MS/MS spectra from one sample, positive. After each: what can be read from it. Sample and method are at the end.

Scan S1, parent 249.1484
(195.1170,100)(C15H15+) (121.1014,52) (233.1536,43) (209.1329,30) (215.1432,30) (81.0704,29)(C6H9+) (173.1329,26) (119.0858,26)(C9H11+) (107.0857,26)(C8H11+) (197.1324,26) (105.0703,26)(C8H9+) (93.0703,24)(C7H9+) (95.0860,23)(C7H11+) (123.0808,20)(C8H11O+) (131.0860,19) (145.1013,18) (171.1165,17) (133.1012,17) (159.1166,17) (135.0806,16)(C9H11O+) (203.1431,16)(C14H19O+) (109.1017,15)(C8H13+)
Interpretation: Composition C15H21O3+; not identified further. Observed at 4.5 min.

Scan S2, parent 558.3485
(215.1277,100)(C11H19O4+) (74.0970,28) (89.0601,21)(C4H9O2+) (216.1311,13) (259.1541,11)(C13H23O5+) (125.0961,10)(C8H13O+) (97.1016,8)(C7H13+) (133.0860,8) (303.1800,6)(C15H27O6+) (107.0858,5)(C8H11+)
Interpretation: Composition C25H52NO12+; not identified further. Observed at 4.8 min.

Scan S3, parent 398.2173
(74.0970,100) (167.1066,24)(C10H15O2+) (151.0753,20)(C9H11O2+) (107.0859,13)(C8H11+) (57.0706,10)(C4H9+) (345.1693,6)(C20H25O5+) (185.0961,5)(C13H13O+) (121.1013,4) (123.0443,4)(C7H7O2+)
Interpretation: Composition C20H32NO7+; not identified further. Observed at 4.5 min.

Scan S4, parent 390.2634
(74.0970,100)(C4H12N+) (253.1945,28)(C19H25+) (107.0858,23)(C8H11+) (109.1013,17)(C8H13+) (133.1011,15) (313.2173,14)(C21H29O2+) (121.1014,13) (271.2042,12) (251.1787,12) (171.1167,11) (267.1743,11) (285.1836,11) (147.1169,10) (57.0706,10)(C4H9+) (269.1895,10)(C19H25O+) (149.0960,10) (147.0804,10) (197.1327,9)(C15H17+) (209.1323,9)(C16H17+) (373.1994,9) (93.0704,9)(C7H9+) (145.1012,8)
Interpretation: Composition C23H36NO4+; not identified further. Observed at 4.2 min.

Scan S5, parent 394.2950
(74.0970,100)(C4H12N+) (57.0705,10)(C4H9+) (149.0960,8) (271.2053,7) (107.0856,4)(C8H11+)
Interpretation: Composition C23H40NO4+; not identified further. Observed at 4.4 min.

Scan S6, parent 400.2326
(74.0969,100) (283.1689,31)(C19H23O2+) (107.0857,20)(C8H11+) (167.1066,13)(C10H15O2+) (311.1631,11) (265.1585,10)(C19H21O+) (57.0704,9)(C4H9+) (255.1741,9)(C18H23O+) (135.0805,8)(C9H11O+) (343.1897,7) (121.1011,6) (93.0702,5)(C7H9+) (149.0958,5) (284.1718,5) (147.0801,5) (81.0704,5)(C6H9+) (95.0858,4)(C7H11+) (237.1631,4)(C18H21+) (105.0702,4)(C8H9+)
Interpretation: Composition C20H34NO7+; not identified further. Observed at 4.7 min.

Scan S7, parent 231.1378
(171.1167,100) (231.1375,36)(precursor) (172.1200,17) (173.1328,15) (185.1324,15)(C14H17+) (119.0857,12)(C9H11+) (175.1120,10)(C12H15O+) (105.0703,10)(C8H9+) (145.1010,9) (159.1165,9) (157.1012,8) (143.0856,8)(C11H11+) (131.0852,8) (173.0960,8)(C12H13O+) (187.1480,7)(C14H19+) (95.0859,7)(C7H11+) (213.1264,6) (107.0857,6)(C8H11+) (203.1422,6) (171.0570,6) (187.1121,6)(C13H15O+) (189.1268,6)(C13H17O+)
Interpretation: Composition C15H19O2+; not identified further. Observed at 4.6 min.

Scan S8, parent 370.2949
(74.0969,100) (57.0705,9)(C4H9+) (267.1737,9) (225.1274,4) (75.1003,4)
Interpretation: Composition C21H40NO4+; not identified further. Observed at 4.6 min.

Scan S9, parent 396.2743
(74.0970,100) (57.0705,11)(C4H9+) (107.0857,6)(C8H11+) (75.1003,4)
Interpretation: Composition C22H38NO5+; not identified further. Observed at 4.9 min.

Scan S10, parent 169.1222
(109.1014,100)(C8H13+) (89.0713,71) (72.0449,67) (67.0548,46)(C5H7+) (81.0703,45)(C6H9+) (133.1010,40) (107.0857,31)(C8H11+) (151.1118,25)(C10H15O+) (83.0859,21)(C6H11+) (71.0497,20)(C4H7O+) (148.9772,18) (55.0548,18)(C4H7+) (93.0702,18)(C7H9+) (69.0705,17)(C5H9+) (109.0650,15)(C7H9O+) (128.9509,15) (105.0700,15)(C8H9+) (123.1170,14) (169.1213,13)(precursor) (143.0853,12) (156.0934,10) (85.0653,10)(C5H9O+)
Interpretation: Composition C10H17O2+; not identified further. Observed at 4.5 min.

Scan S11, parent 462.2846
(74.0970,100) (267.2104,78)(C20H27+) (171.1169,40) (225.1637,31)(C17H21+) (211.1486,25)(C16H19+) (268.2137,19) (60.0450,19) (155.0855,18)(C12H11+) (197.1325,16)(C15H17+) (285.2198,15) (95.0858,15)(C7H11+) (81.0702,14)(C6H9+) (147.0802,13) (133.1013,12) (183.1170,12)(C14H15+) (157.1012,12) (109.1014,11)(C8H13+) (159.1169,11) (145.1008,10) (169.1009,10)(C13H13+) (107.0858,10)(C8H11+) (137.0600,10)(C8H9O2+)
Interpretation: Composition C26H40NO6+; not identified further. Observed at 4.8 min.

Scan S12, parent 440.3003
(74.0970,100)(C4H12N+) (59.0498,44)(C3H7O+) (117.0912,11)(C6H13O2+) (57.0706,9)(C4H9+) (75.1002,4)
Interpretation: Composition C24H42NO6+; not identified further. Observed at 4.8 min.

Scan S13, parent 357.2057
(187.1116,100)(C13H15O+) (299.2001,63)(C20H27O2+) (131.0855,57) (171.1167,49) (74.0970,45) (253.1947,41)(C19H25+) (315.1950,39)(C20H27O3+) (147.0803,33) (133.1011,29) (109.1014,29)(C8H13+) (147.1166,21) (269.1893,21) (301.2158,20)(C20H29O2+) (145.1010,18) (129.0698,16)(C10H9+) (188.1149,16) (137.0596,16)(C8H9O2+) (357.2063,16)(precursor) (173.1323,16) (157.1012,14) (121.1012,13) (251.1797,13)(C19H23+)
Interpretation: Composition C22H29O4+; not identified further. Observed at 4.8 min.

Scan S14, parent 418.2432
(74.0970,100)(C4H12N+) (57.0705,12)(C4H9+) (71.0861,6)(C5H11+) (75.1004,5) (149.0233,5)(C8H5O3+)
Interpretation: Composition C20H36NO8+; not identified further. Another ion of the same compound would help confirm this. Observed at 4.9 min.

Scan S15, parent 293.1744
(247.1689,100)(C16H23O2+) (229.1584,58)(C16H21O+) (201.1636,22)(C15H21+) (248.1723,21) (95.0859,20)(C7H11+) (109.1014,18)(C8H13+) (171.1167,15) (211.1479,14)(C16H19+) (219.1740,14)(C15H23O+) (173.0960,13)(C12H13O+) (230.1621,11) (159.1168,11) (123.0805,10)(C8H11O+) (97.0651,10)(C6H9O+) (107.0858,10)(C8H11+) (81.0704,9)(C6H9+) (83.0496,9)(C5H7O+) (123.0441,9) (123.1169,8) (145.1010,8) (275.1641,8)(C17H23O3+) (133.1012,8)
Interpretation: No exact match. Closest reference: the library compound, CC(C(=O)O)=C1CCC2(C)CCC(O)C(C)C2C1=O ([M+H]+ 267.1591), shifted by +26.0157 (+C2H2). So [M+H]+ of C17H24O4. Treat the relationship as a lead only. Observed at 4.9 min.

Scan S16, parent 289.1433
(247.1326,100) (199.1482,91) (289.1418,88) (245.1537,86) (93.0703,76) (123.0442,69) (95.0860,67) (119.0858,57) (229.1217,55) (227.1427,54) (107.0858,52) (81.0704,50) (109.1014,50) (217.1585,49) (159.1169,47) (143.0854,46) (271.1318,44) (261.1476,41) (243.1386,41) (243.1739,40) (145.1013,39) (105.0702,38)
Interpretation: Unassigned. Observed at 4.8 min.

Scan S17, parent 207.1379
(137.0961,100)(C9H13O+) (71.0497,98)(C4H7O+) (149.0961,43) (207.1368,34)(precursor) (109.0651,34)(C7H9O+) (107.0857,32)(C8H11+) (147.1169,27) (123.0805,26)(C8H11O+) (105.0703,25)(C8H9+) (184.9694,25) (119.0858,25)(C9H11+) (93.0702,23)(C7H9+) (69.0341,22)(C4H5O+) (81.0705,21)(C6H9+) (133.1013,20) (121.1010,20) (95.0858,17)(C7H11+) (165.1266,15) (95.0494,15)(C6H7O+) (69.0704,14)(C5H9+) (109.1014,14)(C8H13+) (147.0804,13)
Interpretation: Composition C13H19O2+; not identified further. Observed at 4.2 min.

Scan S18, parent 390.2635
(74.0970,100)(C4H12N+) (253.1948,91)(C19H25+) (147.1167,26) (313.2162,24)(C21H29O2+) (271.2047,23) (254.1985,20) (107.0859,19)(C8H11+) (145.1012,19) (133.1013,17) (171.1168,17) (95.0860,16)(C7H11+) (60.0450,16)(C2H6NO+) (109.1013,16)(C8H13+) (121.1016,15) (197.1322,15)(C15H17+) (131.0853,13) (211.1477,11)(C16H19+) (57.0705,11)(C4H9+) (331.2271,11)(C21H31O3+) (149.0962,10) (93.0703,10)(C7H9+) (119.0858,10)(C9H11+)
Interpretation: Composition C23H36NO4+; not identified further. Observed at 4.8 min.

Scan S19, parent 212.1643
(166.1590,100)(C11H20N+) (69.0705,99)(C5H9+) (83.0861,97)(C6H11+) (149.1325,87)(C11H17+) (212.1649,83)(precursor) (81.0704,68)(C6H9+) (93.0703,56)(C7H9+) (107.0858,48)(C8H11+) (67.0549,38)(C5H7+) (95.0859,37)(C7H11+) (97.0652,31)(C6H9O+) (121.1013,30) (111.0806,29)(C7H11O+) (167.1427,29)(C11H19O+) (55.0549,27)(C4H7+) (57.0706,26)(C4H9+) (100.0761,23)(C5H10NO+) (157.1014,23) (159.1169,21) (184.1698,21)(C11H22NO+) (109.1015,19)(C8H13+) (71.0861,18)(C5H11+)
Interpretation: Composition C12H22NO2+; not identified further. Observed at 4.7 min.
Chance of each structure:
  azacyclotridecane-2,13-dione, O=C1CCCCCCCCCCC(=O)N1 as [M+H]+: 16%
  12-amino-12-oxododecanoic acid, NC(=O)CCCCCCCCCCC(=O)O as [M+H-H2O]+ (in silico): 9%
  something else: 75%

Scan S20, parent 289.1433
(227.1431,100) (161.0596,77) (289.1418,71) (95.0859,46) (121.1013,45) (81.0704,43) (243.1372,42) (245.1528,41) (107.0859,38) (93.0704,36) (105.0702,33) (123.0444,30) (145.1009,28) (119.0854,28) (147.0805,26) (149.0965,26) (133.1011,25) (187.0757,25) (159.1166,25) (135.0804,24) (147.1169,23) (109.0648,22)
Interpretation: No annotation. Observed at 4.2 min.

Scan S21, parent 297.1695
(233.1535,100)(C15H21O2+) (253.1947,59) (211.1478,33) (197.1324,32)(C15H17+) (85.0653,30)(C5H9O+) (121.1013,29) (155.0855,27)(C12H11+) (215.1425,21)(C15H19O+) (177.0546,20) (107.0858,19)(C8H11+) (159.1170,19) (145.1011,19) (195.1165,19)(C15H15+) (234.1568,18) (173.1325,17) (95.0860,17)(C7H11+) (251.1832,16) (131.0855,16) (133.1013,16) (74.0969,14) (81.0706,14)(C6H9+) (169.1007,13)(C13H13+)
Interpretation: Likely formula C16H24O5 ([M+H]+, ion C16H25O5+). Observed at 4.5 min.

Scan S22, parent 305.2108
(287.2001,100)(C19H27O2+) (269.1897,90)(C19H25O+) (187.1117,47)(C13H15O+) (217.1586,28)(C15H21O+) (215.1431,22)(C15H19O+) (288.2030,21) (305.2096,21)(precursor) (213.1273,21) (270.1933,20) (173.0960,19)(C12H13O+) (107.0858,19)(C8H11+) (171.0805,18) (199.1122,17) (227.1428,17)(C16H19O+) (173.1322,15) (81.0704,15)(C6H9+) (197.1326,14) (199.1476,13)(C15H19+) (145.1012,12) (147.0803,12) (171.1166,11) (109.1014,11)(C8H13+)
Interpretation: Likely formula C19H28O3 ([M+H]+, ion C19H29O3+). Observed at 4.7 min.

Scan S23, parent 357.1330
(151.0389,100)(C8H7O3+) (74.0970,23) (152.0423,10) (339.1223,10)(C20H19O5+) (301.2157,8) (281.1898,7) (147.0804,6) (239.1431,5)(C17H19O+) (187.0753,5)(C12H11O2+) (283.2050,5) (95.0859,4)(C7H11+) (299.1997,4)
Interpretation: Likely formula C20H20O6 ([M+H]+, ion C20H21O6+). Observed at 4.2 min.

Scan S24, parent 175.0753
(175.0753,100)(precursor) (160.0518,54)(C10H8O2+•) (115.0544,23)(C9H7+) (148.0967,12) (143.0491,11)(C10H7O+) (119.0857,9)(C9H11+) (133.1012,8) (117.0701,7)(C9H9+) (144.0571,7)(C10H8O+•) (161.0550,6) (104.0708,6) (147.0803,6) (105.0701,6)(C8H9+) (131.0853,5) (91.0547,5)(C7H7+) (81.0704,4) (57.0342,4)(C3H5O+) (128.0708,4) (158.0812,4) (129.0699,3)(C10H9+) (107.0859,3) (56.0500,3)
Interpretation: Composition C11H11O2+; not identified further. Observed at 4.6 min.

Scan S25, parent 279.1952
(151.1117,100)(C10H15O+) (107.0858,62)(C8H11+) (95.0859,55)(C7H11+) (81.0705,50)(C6H9+) (109.1013,41)(C8H13+) (123.0805,40)(C8H11O+) (121.1014,39) (97.0651,38)(C6H9O+) (133.1011,36) (105.0702,33)(C8H9+) (125.0600,33)(C7H9O2+) (93.0704,32)(C7H9+) (149.0959,29) (243.1746,29)(C17H23O+) (261.1842,29) (119.0860,29)(C9H11+) (145.1016,28) (279.1950,28)(precursor) (215.1430,27)(C15H19O+) (159.1170,26) (173.1323,26) (109.0651,25)(C7H9O+)
Interpretation: Composition C17H27O3+; not identified further. Observed at 4.4 min.

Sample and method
Source given for the study: environmental samples
Mass spectrometer: Q Exactive HF
Preparation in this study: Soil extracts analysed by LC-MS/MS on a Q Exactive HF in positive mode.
Material: forest soil
Method: positive mode LC-MS/MS, Q Exactive HF
Setting: forest
Title: Tuebingen Forest Soil Meta-Metabolome
